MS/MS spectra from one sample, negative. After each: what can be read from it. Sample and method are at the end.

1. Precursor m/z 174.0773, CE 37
	75.009   52 "C2H3O3- (C5H9NO lost)"
	102.056   1000 "C4H8NO2- (C3H4O2 lost)"
Interpretation: C7H12NO4-; most likely C7H13NO4 as [M-H]-. No structure assigned. Likely class: Carboxylic acids and derivatives. Confidence 0.98. Retention time: 29.8 min.

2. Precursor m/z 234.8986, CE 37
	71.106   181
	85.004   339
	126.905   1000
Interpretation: Not annotated. Retention time: 29.9 min.

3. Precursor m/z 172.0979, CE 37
	84.082   340 "C5H10N- (C3H4O3 lost)"
	85.030   803 "C4H5O2- (C4H9NO lost)"
	86.061   192 "C4H8NO- (C4H6O2 lost)"
	89.989   76
	96.069   80
	111.081   150 "C7H11O- (CH3NO2 lost)"
	172.098   1000 "C8H14NO3- precursor"
Interpretation: The ion is C8H14NO3-. Confidence 1.00. Retention time: 29.9 min.

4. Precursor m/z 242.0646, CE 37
	52.077   46
	73.042   53
	75.009   52 "C2H3O3- (C6H10NNaO3 lost)"
	102.056   1000 "C4H8NO2- (C4H5NaO4 lost)"
	119.078   44
	130.088   62 "C6H12NO2- (C2HNaO4 lost)"
	170.044   224 "C5H9NNaO4- (C3H4O2 lost)"
	174.078   368 "C7H12NO4- (CHNaO2 lost)"
	232.217   44
Interpretation: C8H13NNaO6-; most likely C7H13NO4 as [M-H+HCOONa]-. No structure assigned. Likely class: Carboxylic acids and derivatives. This ion alone may not settle the call. Confidence 0.92. Retention time: 30.0 min.

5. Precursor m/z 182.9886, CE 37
	68.996   698 "CF3- (C2HF3O2 lost)"
	85.004   60
	112.986   1000 "C2F3O2- (CHF3 lost)"
Interpretation: The ion is C3HF6O2-. Confidence 0.92. Retention time: 30.0 min.

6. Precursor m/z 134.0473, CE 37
	65.015   41 "C3HN2- (C2H3N3 lost)"
	92.026   67 "C4H2N3- (CH2N2 lost)"
	107.036   379 "C4H3N4- (HCN lost)"
	134.047   1000 "C5H4N5- precursor"
Interpretation: Best structure, with high confidence: Adenine, Nc1nc[nH]c2ncnc1-2 (C5H5N5, [M-H]-). Confidence 0.95. Retention time: 30.1 min.
Possible structures for C5H5N5 [M-H]- (probability): 95% Adenine, Nc1nc[nH]c2ncnc1-2; 5% something else

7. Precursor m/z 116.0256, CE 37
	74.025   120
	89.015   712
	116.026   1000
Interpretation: C6H2N3-; most likely C6H3N3 as [M-H]-. No structure assigned. Confidence 0.99. Retention time: 30.1 min.
Possible structures for C6H3N3 [M-H]- (probability): 11% prop-1-ene-1,1,3-tricarbonitrile, N#CCC=C(C#N)C#N; 4% 1H-pyrrole-3,4-dicarbonitrile, N#Cc1c[nH]cc1C#N; 3% 1H-pyrrole-2,3-dicarbonitrile, N#Cc1cc[nH]c1C#N; 82% something else

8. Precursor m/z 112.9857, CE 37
	68.996   1000 "CF3- (CO2 lost)"
	71.983   216
	84.991   68 "CF3O- (CO lost)"
	98.957   46
Interpretation: The ion is C2F3O2-. Possibly formed in the source. Confidence 0.99. Retention time: 30.1 min.

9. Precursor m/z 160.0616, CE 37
	59.014   1000 "C2H3O2- (C4H7NO2 lost)"
	61.988   443
	64.943   94
	74.025   227 "C2H4NO2- (C4H6O2 lost)"
	85.029   105 "C4H5O2- (C2H5NO2 lost)"
	131.985   130
	150.941   98
Interpretation: The ion is C6H10NO4-. Confidence 1.00. Retention time: 30.2 min.

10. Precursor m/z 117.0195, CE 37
	73.030   925 "C3H5O2- (CO2 lost)"
	90.010   313
	113.004   73
	117.021   1000
Interpretation: The ion is C4H5O4-. Confidence 1.00. Retention time: 30.2 min.

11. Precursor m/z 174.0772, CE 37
	75.009   51 "C2H3O3- (C5H9NO lost)"
	102.056   1000 "C4H8NO2- (C3H4O2 lost)"
Interpretation: C7H12NO4-; most likely C7H13NO4 as [M-H]-. No structure assigned. Confidence 0.98. Retention time: 30.2 min.

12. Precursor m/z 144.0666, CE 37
	58.030   1000 "C2H4NO- (C4H6O2 lost)"
	66.035   110 "C4H4N- (C2H6O3 lost)"
	102.056   410 "C4H8NO2- (C2H2O lost)"
	117.021   127
Interpretation: C6H10NO3-; most likely C6H11NO3 as [M-H]-. No structure assigned. Likely class: Carboxylic acids and derivatives. Confidence 1.00. Retention time: 30.3 min.
Possible structures for C6H11NO3 [M-H]- (probability): 31% 4-acetamidobutanoate, CC(=O)NCCCC(=O)O; 12% 3-acetamidobutanoic acid, CC(=O)NC(C)CC(=O)O; 6% 2-acetamidobutanoic acid, CCC(NC(C)=O)C(=O)O; 51% something else

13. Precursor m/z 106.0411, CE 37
	54.008   44
	65.015   195 "C3HN2- (C2H3N lost)"
	73.069   43
	79.030   58 "C4H3N2- (HCN lost)"
	106.041   1000 "C5H4N3- precursor"
Interpretation: The ion is C5H4N3-. Confidence 0.99. Retention time: 30.3 min.

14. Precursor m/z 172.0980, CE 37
	84.082   421 "C5H10N- (C3H4O3 lost)"
	85.030   743 "C4H5O2- (C4H9NO lost)"
	86.061   281 "C4H8NO- (C4H6O2 lost)"
	91.964   82
	103.005   71
	111.082   90 "C7H11O- (CH3NO2 lost)"
	130.087   82 "C6H12NO2- (C2H2O lost)"
	172.098   1000 "C8H14NO3- precursor"
Interpretation: The ion is C8H14NO3-. Confidence 1.00. Retention time: 30.3 min.

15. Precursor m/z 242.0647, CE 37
	70.979   42
	73.041   73
	102.056   1000 "C4H8NO2- (C4H5NaO4 lost)"
	116.072   47 "C5H10NO2- (C3H3NaO4 lost)"
	130.088   83 "C6H12NO2- (C2HNaO4 lost)"
	170.044   271 "C5H9NNaO4- (C3H4O2 lost)"
	174.078   394 "C7H12NO4- (CHNaO2 lost)"
Interpretation: C8H13NNaO6-; most likely C7H13NO4 as [M-H+HCOONa]-. No structure assigned. Likely class: Carboxylic acids and derivatives. This ion alone may not settle the call. Confidence 0.92. Retention time: 30.4 min.

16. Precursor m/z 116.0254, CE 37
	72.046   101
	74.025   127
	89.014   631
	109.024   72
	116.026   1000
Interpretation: C6H2N3-; most likely C6H3N3 as [M-H]-. No structure assigned. Confidence 0.90. Retention time: 30.5 min.

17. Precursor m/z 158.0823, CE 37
	59.014   1000 "C2H3O2- (C5H9NO lost)"
	61.988   993
	74.025   145 "C2H4NO2- (C5H8O lost)"
	123.057   115
Interpretation: The ion is C7H12NO3-. Confidence 1.00. Retention time: 30.6 min.

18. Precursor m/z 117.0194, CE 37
	73.030   1000 "C3H5O2- (CO2 lost)"
	90.010   111
	92.106   71
	117.021   967 "C4H5O4- precursor"
Interpretation: The ion is C4H5O4-. Confidence 1.00. Retention time: 30.6 min.

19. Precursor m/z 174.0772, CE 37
	75.009   48 "C2H3O3- (C5H9NO lost)"
	102.056   1000 "C4H8NO2- (C3H4O2 lost)"
Interpretation: C7H12NO4-; most likely C7H13NO4 as [M-H]-. No structure assigned. Confidence 0.98. Retention time: 30.6 min.

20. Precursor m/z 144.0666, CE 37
	58.030   1000 "C2H4NO- (C4H6O2 lost)"
	86.038   168
	102.056   596 "C4H8NO2- (C2H2O lost)"
Interpretation: C6H10NO3-; most likely C6H11NO3 as [M-H]-. No structure assigned. Confidence 0.95. Retention time: 30.7 min.
Possible structures for C6H11NO3 [M-H]- (probability): 42% 4-acetamidobutanoate, CC(=O)NCCCC(=O)O; 17% 2-acetamidobutanoic acid, CCC(NC(C)=O)C(=O)O; 41% something else

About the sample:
Sample origin: Mus musculus
Instrument: Thermo Q Exactive Plus Orbitrap
Study design: Primary hepatocytes from GLS2 knockout and wild-type mice were compared after a glutamine-free period and 60 min of glutamine resupply. The aim was to find metabolite features altered by GLS2 loss and to test a retention time prediction model for identifying them.
Sample metadata: genotype: GLS2 knockout; material: primary hepatocytes; treatment: 5 mM glutamine resupply after glutamine-free medium; time: 60 min after glutamine; chromatography: Other; HILICpak VT50 2D column (150 mm x 2.0 mm, 5 µm particle size, Shodex, Japan)
Study: GLS2KO vs WT mouse hepatocytes
